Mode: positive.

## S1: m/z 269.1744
67.0546[59] (C5H7+); 81.0700[100] (C6H9+); 85.0649[48] (C5H9O+); 93.0699[87] (C7H9+)
95.0491[39] (C6H7O+); 95.0856[92] (C7H11+); 99.0441[50] (C5H7O2+); 99.0804[53] (C6H11O+)
105.0700[44] (C8H9+); 107.0856[89] (C8H11+); 109.0648[40] (C7H9O+); 109.1012[48] (C8H13+)
111.0804[42] (C7H11O+); 121.1012[62] (C9H13+); 123.0805[61]; 125.0961[46]
131.0856[65] (C10H11+); 133.1012[41] (C10H13+); 149.0962[67] (C10H13O+); 233.1537[58] (C15H21O2+)
251.1653[58] (C15H23O3+); 269.1745[63] (C15H25O4+ precursor)
Result: Ion formula C15H25O4+; adduct and structure open. Estimated probability 1.00. Elutes at 2.8 min.

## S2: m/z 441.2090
57.0340[3] (C3H5O+); 59.0496[44] (C3H7O+); 81.0701[1]; 95.0857[2]
97.0648[1]; 99.0439[2]; 107.0858[1]; 109.0650[1]
111.0804[1]; 115.0754[1]; 117.0911[17] (C6H13O2+); 123.0804[1]
125.0962[3]; 133.1017[2]; 153.0918[1]; 165.0912[1]
175.1332[6] (C9H19O3+); 197.0786[1]; 211.0946[1]; 233.1750[2] (C12H25O4+)
425.3121[1]; 441.2097[100] (C20H34NaO9+ precursor)
Result: Likely formula C20H34O9 ([M+Na]+, ion C20H34NaO9+). Estimated probability 0.97. Elutes at 2.9 min.

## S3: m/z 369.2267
55.0547[16] (C4H7+); 67.0546[16] (C5H7+); 79.0545[11] (C6H7+); 81.0701[16] (C6H9+)
83.0856[13] (C6H11+); 93.0700[14] (C7H9+); 95.0856[15] (C7H11+); 97.1013[43] (C7H13+)
99.0441[11] (C5H7O2+); 101.0598[100] (C5H9O2+); 107.0856[26] (C8H11+); 109.0650[13] (C7H9O+)
111.0806[12] (C7H11O+); 121.1014[11] (C9H13+); 123.0806[13]; 125.0962[64]
135.0806[12]; 153.0911[25] (C9H13O2+); 171.1021[12] (C9H15O3+); 189.1123[50] (C9H17O4+)
209.1175[19] (C12H17O3+); 369.2272[68] (C20H33O6+ precursor)
Result: Ion formula C20H33O6+; adduct and structure open. Estimated probability 1.00. Elutes at 2.9 min.

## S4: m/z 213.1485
55.0547[10] (C4H7+); 67.0546[65] (C5H7+); 69.0702[22] (C5H9+); 79.0544[25] (C6H7+)
81.0701[100] (C6H9+); 83.0857[27] (C6H11+); 91.0543[18] (C7H7+); 93.0699[64] (C7H9+)
95.0856[30] (C7H11+); 97.0648[16] (C6H9O+); 107.0855[36] (C8H11+); 111.0805[11] (C7H11O+)
117.0699[13] (C9H9+); 121.1012[19] (C9H13+); 123.1168[7] (C9H15+); 131.0856[13] (C10H11+)
133.1012[25] (C10H13+); 135.1169[25] (C10H15+); 149.1326[47] (C11H17+); 159.1170[25] (C12H15+)
177.1275[9] (C12H17O+); 195.1380[12] (C12H19O2+)
Result: Ion formula C12H21O3+; adduct and structure open. Estimated probability 1.00. Elutes at 2.9 min.

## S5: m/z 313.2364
67.0546[76] (C5H7+); 69.0702[41] (C5H9+); 71.0859[43] (C5H11+); 79.0545[36] (C6H7+)
81.0701[100] (C6H9+); 83.0857[54] (C6H11+); 93.0700[74] (C7H9+); 95.0856[69] (C7H11+)
97.0649[34] (C6H9O+); 99.0805[43] (C6H11O+); 107.0856[55] (C8H11+); 109.1013[63] (C8H13+)
111.0805[51] (C7H11O+); 121.1012[48] (C9H13+); 125.0962[36]; 133.1013[45] (C10H13+)
135.1169[43] (C10H15+); 147.1169[43] (C11H15+); 149.1327[56] (C11H17+); 165.1276[36] (C11H17O+)
277.2158[91] (C18H29O2+); 295.2256[38] (C18H31O3+)
Result: Ion formula C18H33O4+; adduct and structure open. Estimated probability 1.00. Elutes at 2.9 min.

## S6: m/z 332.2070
67.0546[12] (C5H7+); 81.0701[29] (C6H9+); 93.0699[16] (C7H9+); 95.0855[23] (C7H11+)
97.1012[12] (C7H13+); 99.0442[11] (C5H7O2+); 105.0336[10] (C7H5O+); 107.0856[15] (C8H11+)
109.0649[30] (C7H9O+); 109.1013[14] (C8H13+); 111.0441[11] (C6H7O2+); 121.1012[11] (C9H13+)
125.0962[24]; 127.0754[50] (C7H11O2+); 135.1169[10] (C10H15+); 137.0598[90] (C8H9O2+)
149.0599[100] (C9H9O2+); 155.0704[35] (C8H11O3+); 173.0810[80] (C8H13O4+); 251.1642[12] (C15H23O3+)
277.2159[11]; 315.1801[47] (C16H27O6+)
Result: Likely formula C16H26O6 ([M+NH4]+, ion C16H30NO6+). Estimated probability 0.92. Elutes at 3.0 min.

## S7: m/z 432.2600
81.0700[42] (C6H9+); 83.0856[22] (C6H11+); 93.0699[21] (C7H9+); 95.0491[53] (C6H7O+)
95.0855[22] (C7H11+); 97.1012[55] (C7H13+); 99.0441[21] (C5H7O2+); 107.0856[26] (C8H11+)
117.0699[100] (C9H9+); 123.0805[27]; 125.0961[81]; 131.0856[37] (C10H11+)
133.1012[36] (C10H13+); 157.1012[29] (C12H13+); 175.1117[81] (C12H15O+); 189.1122[61] (C9H17O4+)
191.1065[20] (C12H15O2+); 209.1173[48] (C12H17O3+); 227.1280[90] (C12H19O4+); 235.1330[19] (C14H19O3+)
245.1382[43] (C12H21O5+); 397.2221[41] (C21H33O7+)
Result: Likely formula C21H34O8 ([M+NH4]+, ion C21H38NO8+). Estimated probability 0.92. Elutes at 3.0 min.

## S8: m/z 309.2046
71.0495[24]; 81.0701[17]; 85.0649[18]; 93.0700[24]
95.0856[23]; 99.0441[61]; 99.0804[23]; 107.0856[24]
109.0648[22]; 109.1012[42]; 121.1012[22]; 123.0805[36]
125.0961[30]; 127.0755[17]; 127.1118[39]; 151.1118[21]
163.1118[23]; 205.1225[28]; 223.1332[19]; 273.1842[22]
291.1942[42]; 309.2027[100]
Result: Not annotated. Elutes at 3.0 min.

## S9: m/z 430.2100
71.0494[4] (C4H7O+); 81.0701[5] (C6H9+); 89.0598[27] (C4H9O2+); 93.0699[5] (C7H9+)
95.0856[4] (C7H11+); 99.0441[6] (C5H7O2+); 105.0336[9] (C7H5O+); 107.0856[7] (C8H11+)
109.1012[6] (C8H13+); 113.0596[6] (C6H9O2+); 115.0390[16] (C5H7O3+); 123.0804[6]
125.0961[9]; 127.1118[7] (C8H15O+); 133.1012[4]; 149.0598[100] (C9H9O2+)
150.0632[10]; 193.0860[15] (C11H13O3+); 203.0913[8] (C9H15O5+); 209.1177[4]
247.1166[5] (C11H19O6+); 377.2306[5]
Result: Likely formula C20H28O9 ([M+NH4]+, ion C20H32NO9+). Likely class: Benzene and substituted derivatives. Estimated probability 0.94. Elutes at 3.0 min.
Structure candidates for C20H28O9 [M+NH4]+, most likely first: O=C(CCCC(=O)OCCOCCOC(=O)c1ccccc1)OCCOCCO (in silico), p=13%; not listed, p=87%

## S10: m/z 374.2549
71.0494[37] (C4H7O+); 81.0700[50] (C6H9+); 93.0699[47] (C7H9+); 95.0856[66] (C7H11+)
99.0441[100] (C5H7O2+); 107.0856[56] (C8H11+); 109.0648[42] (C7H9O+); 109.1012[43] (C8H13+)
121.1012[37] (C9H13+); 123.0805[78]; 125.0961[75]; 133.1011[39] (C10H13+)
141.0910[63] (C8H13O2+); 149.0963[42] (C10H13O+); 151.0755[34] (C9H11O2+); 155.1066[35] (C9H15O2+)
169.0861[83] (C9H13O3+); 205.1222[36] (C13H17O2+); 223.1328[35]; 303.1943[42] (C19H27O3+)
321.2057[68] (C19H29O4+); 339.2172[42] (C19H31O5+)
Result: Likely formula C19H32O6 ([M+NH4]+, ion C19H36NO6+). Estimated probability 0.97. Elutes at 3.0 min.

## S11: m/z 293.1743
71.0494[42] (C4H7O+); 81.0700[35] (C6H9+); 93.0699[33] (C7H9+); 95.0855[82] (C7H11+)
99.0441[39] (C5H7O2+); 107.0855[43] (C8H11+); 109.0647[27] (C7H9O+); 119.0855[36] (C9H11+)
121.1012[29] (C9H13+); 123.0804[32]; 125.0597[59] (C7H9O2+); 125.0961[27]
147.1168[32] (C11H15+); 149.0962[49] (C10H13O+); 151.1118[27] (C10H15O+); 153.0909[33] (C9H13O2+)
163.1119[38] (C11H15O+); 165.0911[27] (C10H13O2+); 183.1019[29] (C10H15O3+); 275.1643[27] (C17H23O3+)
275.2006[34]; 293.1739[100] (C17H25O4+ precursor)
Result: Ion formula C17H25O4+; adduct and structure open. Estimated probability 0.99. Elutes at 3.0 min.

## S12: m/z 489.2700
59.0496[16] (C3H7O+); 81.0700[16] (C6H9+); 83.0493[14] (C5H7O+); 93.0700[18] (C7H9+)
95.0856[18] (C7H11+); 97.1013[25] (C7H13+); 99.0441[19] (C5H7O2+); 107.0856[28] (C8H11+)
109.1013[15] (C8H13+); 111.0805[13] (C7H11O+); 121.1013[22] (C9H13+); 123.0804[14]
125.0962[51]; 143.1066[14] (C8H15O2+); 149.0964[15] (C10H13O+); 163.1119[24] (C11H15O+)
173.0962[33] (C12H13O+); 181.1224[16] (C11H17O2+); 189.1122[28] (C9H17O4+); 227.1280[100] (C12H19O4+)
245.1382[60] (C12H21O5+); 471.2594[19] (C24H39O9+)
Result: Ion formula C24H41O10+; adduct and structure open. Estimated probability 0.98. Elutes at 3.1 min.

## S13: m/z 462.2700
59.0496[48] (C3H7O+); 71.0495[32] (C4H7O+); 81.0701[34] (C6H9+); 83.0493[54] (C5H7O+)
93.0699[32] (C7H9+); 95.0855[50] (C7H11+); 97.1012[40] (C7H13+); 99.0441[38] (C5H7O2+)
107.0856[54] (C8H11+); 109.1012[35] (C8H13+); 119.0856[41] (C9H11+); 123.0805[39]
125.0962[97]; 137.0962[84] (C9H13O+); 143.1068[42] (C8H15O2+); 189.1123[37] (C9H17O4+)
227.1278[73] (C12H19O4+); 239.1278[100] (C13H19O4+); 241.1433[65] (C13H21O4+); 245.1380[42] (C12H21O5+)
257.1383[53] (C13H21O5+); 427.2314[69] (C22H35O8+)
Result: Likely formula C22H36O9 ([M+NH4]+, ion C22H40NO9+). Estimated probability 0.93. Elutes at 3.1 min.

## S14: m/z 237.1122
57.0340[18] (C3H5O+); 69.0702[14] (C5H9+); 71.0859[4]; 75.0443[12] (C3H7O2+)
79.0544[4]; 81.0701[5] (C6H9+); 87.0806[6] (C5H11O+); 93.0700[4]
95.0855[4] (C7H11+); 97.0649[49] (C6H9O+); 99.0805[4] (C6H11O+); 105.0336[50] (C7H5O+)
109.0648[7] (C7H9O+); 109.1012[3]; 115.0754[100] (C6H11O2+); 116.0788[6]
121.1012[4]; 123.0804[6]; 127.0752[5] (C7H11O2+); 151.1120[3]
163.0754[28] (C10H11O2+); 164.0790[4]
Result: Likely formula C13H16O4 ([M+H]+, ion C13H17O4+). Likely class: Benzene and substituted derivatives. Estimated probability 0.92. Elutes at 3.1 min.

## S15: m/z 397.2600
71.0494[40] (C4H7O+); 81.0701[34] (C6H9+); 93.0700[28] (C7H9+); 95.0855[45] (C7H11+)
99.0441[64] (C5H7O2+); 107.0856[37] (C8H11+); 109.0649[31] (C7H9O+); 109.1012[34] (C8H13+)
111.0806[24] (C7H11O+); 121.1012[26] (C9H13+); 123.0805[44]; 125.0962[51]
127.1118[100] (C8H15O+); 135.0806[24]; 145.1012[26] (C11H13+); 147.1169[29] (C11H15+)
149.0962[25] (C10H13O+); 153.0911[40] (C9H13O2+); 155.1067[76] (C9H15O2+); 165.1275[24] (C11H17O+)
209.1173[48] (C12H17O3+); 361.2382[29] (C22H33O4+)
Result: Ion formula C22H37O6+; adduct and structure open. This ion alone may not settle the call. Estimated probability 0.94. Elutes at 3.1 min.

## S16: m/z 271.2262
55.0547[9] (C4H7+); 59.0496[100] (C3H7O+); 67.0546[7] (C5H7+); 69.0702[20] (C5H9+)
81.0700[17] (C6H9+); 83.0857[14] (C6H11+); 85.0649[6] (C5H9O+); 91.0542[9] (C7H7+)
93.0699[29] (C7H9+); 95.0855[13] (C7H11+); 97.1012[14] (C7H13+); 107.0855[8] (C8H11+)
109.1012[10] (C8H13+); 111.0804[7] (C7H11O+); 111.1168[7] (C8H15+); 121.1012[7] (C9H13+)
133.1012[9] (C10H13+); 135.1168[6] (C10H15+); 147.1168[6] (C11H15+); 161.1324[6]
217.1952[13] (C16H25+); 235.2056[9] (C16H27O+)
Result: Likely formula C16H30O3 ([M+H]+, ion C16H31O3+). Estimated probability 0.85. Elutes at 3.1 min.

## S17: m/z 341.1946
71.0494[46] (C4H7O+); 81.0701[54] (C6H9+); 93.0699[55] (C7H9+); 95.0492[44] (C6H7O+)
95.0856[83] (C7H11+); 99.0441[60] (C5H7O2+); 99.0805[49] (C6H11O+); 107.0856[65] (C8H11+)
109.0649[53] (C7H9O+); 109.1013[44] (C8H13+); 111.0806[46] (C7H11O+); 123.0805[70]
125.0962[68]; 127.1118[47] (C8H15O+); 135.0804[45]; 153.0912[100] (C9H13O2+)
155.1069[47] (C9H15O2+); 167.1070[49] (C10H15O2+); 195.1014[45] (C11H15O3+); 221.1175[95] (C13H17O3+)
289.1795[48]; 307.1897[77]
Result: Ion formula C18H29O6+; adduct and structure open. Estimated probability 0.99. Elutes at 3.1 min.

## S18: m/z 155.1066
55.0547[7] (C4H7+); 57.0704[4] (C4H9+); 67.0546[77] (C5H7+); 68.0579[4]
69.0338[5] (C4H5O+); 69.0702[8] (C5H9+); 71.0495[5] (C4H7O+); 81.0337[11] (C5H5O+)
81.0700[13] (C6H9+); 91.0542[3]; 93.0700[5] (C7H9+); 95.0492[13] (C6H7O+)
95.0856[18] (C7H11+); 99.0441[6] (C5H7O2+); 107.0856[3]; 109.0649[3]
109.1012[100] (C8H13+); 110.1045[10]; 113.9637[4]; 119.0855[3]
137.0962[13] (C9H13O+); 155.1068[6] (C9H15O2+ precursor)
Result: Ion formula C9H15O2+; adduct and structure open. Estimated probability 1.00. Elutes at 3.1 min.

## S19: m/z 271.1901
55.0548[9] (C4H7+); 59.0496[100] (C3H7O+); 67.0546[6] (C5H7+); 69.0702[15] (C5H9+)
81.0701[18] (C6H9+); 83.0857[13] (C6H11+); 85.0649[7] (C5H9O+); 91.0543[9] (C7H7+)
93.0700[29] (C7H9+); 95.0856[15] (C7H11+); 97.1012[11] (C7H13+); 107.0856[8] (C8H11+)
109.1012[9] (C8H13+); 111.0805[7] (C7H11O+); 111.1169[6] (C8H15+); 119.0856[6] (C9H11+)
121.1012[7] (C9H13+); 133.1013[8] (C10H13+); 135.1168[5] (C10H15+); 147.1169[6] (C11H15+)
217.1951[10]; 235.2059[6]
Result: Likely formula C15H26O4 ([M+H]+, ion C15H27O4+). Estimated probability 0.92. Elutes at 3.1 min.

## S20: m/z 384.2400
71.0495[26] (C4H7O+); 81.0701[22] (C6H9+); 93.0700[25] (C7H9+); 95.0856[31] (C7H11+)
99.0441[100] (C5H7O2+); 107.0856[30] (C8H11+); 109.0648[22] (C7H9O+); 109.1012[23] (C8H13+)
111.0805[22] (C7H11O+); 119.0855[18] (C9H11+); 123.0805[26]; 125.0962[30]
137.0962[19] (C9H13O+); 139.0754[20] (C8H11O2+); 165.0912[18] (C10H13O2+); 167.1068[22] (C10H15O2+)
193.1225[18] (C12H17O2+); 205.1226[60] (C13H17O2+); 223.1331[78] (C13H19O3+); 331.1907[27] (C20H27O4+)
349.2013[40] (C20H29O5+); 367.2118[34] (C20H31O6+)
Result: Likely formula C20H30O6 ([M+NH4]+, ion C20H34NO6+). Estimated probability 0.94. Elutes at 3.1 min.

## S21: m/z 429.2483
55.0547[22] (C4H7+); 69.0702[25] (C5H9+); 81.0700[39] (C6H9+); 83.0857[22] (C6H11+)
93.0699[34] (C7H9+); 95.0855[24] (C7H11+); 97.1012[72] (C7H13+); 99.0440[27] (C5H7O2+)
107.0856[36] (C8H11+); 121.1012[63] (C9H13+); 123.0805[21]; 125.0961[100]
127.1118[21] (C8H15O+); 139.1118[59] (C9H15O+); 155.1067[20] (C9H15O2+); 189.1121[44] (C9H17O4+)
203.1275[35] (C10H19O4+); 227.1278[40] (C12H19O4+); 241.1434[26] (C13H21O4+); 377.2705[24]
411.2378[21] (C22H35O7+); 429.2474[30] (C22H37O8+ precursor)
Result: Ion formula C22H37O8+; adduct and structure open. Estimated probability 0.98. Elutes at 3.1 min.

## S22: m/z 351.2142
71.0495[4] (C4H7O+); 81.0700[5] (C6H9+); 93.0699[5] (C7H9+); 95.0856[6] (C7H11+)
99.0441[7] (C5H7O2+); 99.0806[4] (C6H11O+); 107.0855[7] (C8H11+); 109.0649[4] (C7H9O+)
109.1012[5] (C8H13+); 119.0856[4] (C9H11+); 121.1012[5] (C9H13+); 123.0805[5]
125.0962[6]; 133.1013[4] (C10H13+); 135.0805[4]; 149.0599[4] (C9H9O2+)
163.1121[4] (C11H15O+); 165.0901[4] (C10H13O2+); 183.1017[4] (C10H15O3+); 223.1326[4] (C13H19O3+)
333.2054[6] (C18H30NaO4+); 351.2146[100] (C18H32NaO5+ precursor)
Result: Likely formula C18H32O5 ([M+Na]+, ion C18H32NaO5+). This ion alone may not settle the call. Estimated probability 0.90. Elutes at 3.1 min.

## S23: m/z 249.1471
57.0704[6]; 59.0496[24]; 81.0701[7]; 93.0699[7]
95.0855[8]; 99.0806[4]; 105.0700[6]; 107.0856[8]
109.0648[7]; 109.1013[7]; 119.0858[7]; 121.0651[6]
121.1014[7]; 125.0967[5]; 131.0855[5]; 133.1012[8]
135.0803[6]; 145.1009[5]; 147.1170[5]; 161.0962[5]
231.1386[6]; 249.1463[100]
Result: Unknown. Elutes at 3.2 min.

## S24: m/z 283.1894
67.0546[50] (C5H7+); 71.0494[56] (C4H7O+); 71.0859[65] (C5H11+); 81.0700[80] (C6H9+)
85.0649[36] (C5H9O+); 93.0699[55] (C7H9+); 95.0492[42] (C6H7O+); 95.0856[100] (C7H11+)
97.0649[35] (C6H9O+); 99.0440[54] (C5H7O2+); 99.0805[81] (C6H11O+); 107.0856[79] (C8H11+)
109.0648[44] (C7H9O+); 109.1012[49] (C8H13+); 121.1013[55] (C9H13+); 123.0804[48]
125.0961[73]; 127.1118[53] (C8H15O+); 133.1012[35] (C10H13+); 149.0599[61] (C9H9O2+)
149.0962[37] (C10H13O+); 265.1795[52] (C16H25O3+)
Result: Ion formula C16H27O4+; adduct and structure open. Estimated probability 0.99. Elutes at 3.2 min.

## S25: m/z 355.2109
71.0495[53] (C4H7O+); 81.0701[82] (C6H9+); 93.0699[86] (C7H9+); 95.0491[57] (C6H7O+)
95.0856[86] (C7H11+); 97.0648[71] (C6H9O+); 99.0441[62] (C5H7O2+); 99.0805[67] (C6H11O+)
107.0856[73] (C8H11+); 109.0649[76] (C7H9O+); 109.1012[59] (C8H13+); 111.0805[60] (C7H11O+)
121.1013[53] (C9H13+); 123.0807[55]; 125.0963[99]; 133.1013[56] (C10H13+)
135.0804[51]; 149.0964[55] (C10H13O+); 153.0911[51] (C9H13O2+); 163.0756[60] (C10H11O2+)
167.1068[100] (C10H15O2+); 301.1797[57] (C19H25O3+)
Result: Best ion formula, uncertain: C19H31O6+. Estimated probability 0.77. Elutes at 3.2 min.

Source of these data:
Species: Homo sapiens
Mass spectrometer: Q Exactive
Material: oral cavity swab
Time: day 1
Extract: ethanol-water (9:1)
Method: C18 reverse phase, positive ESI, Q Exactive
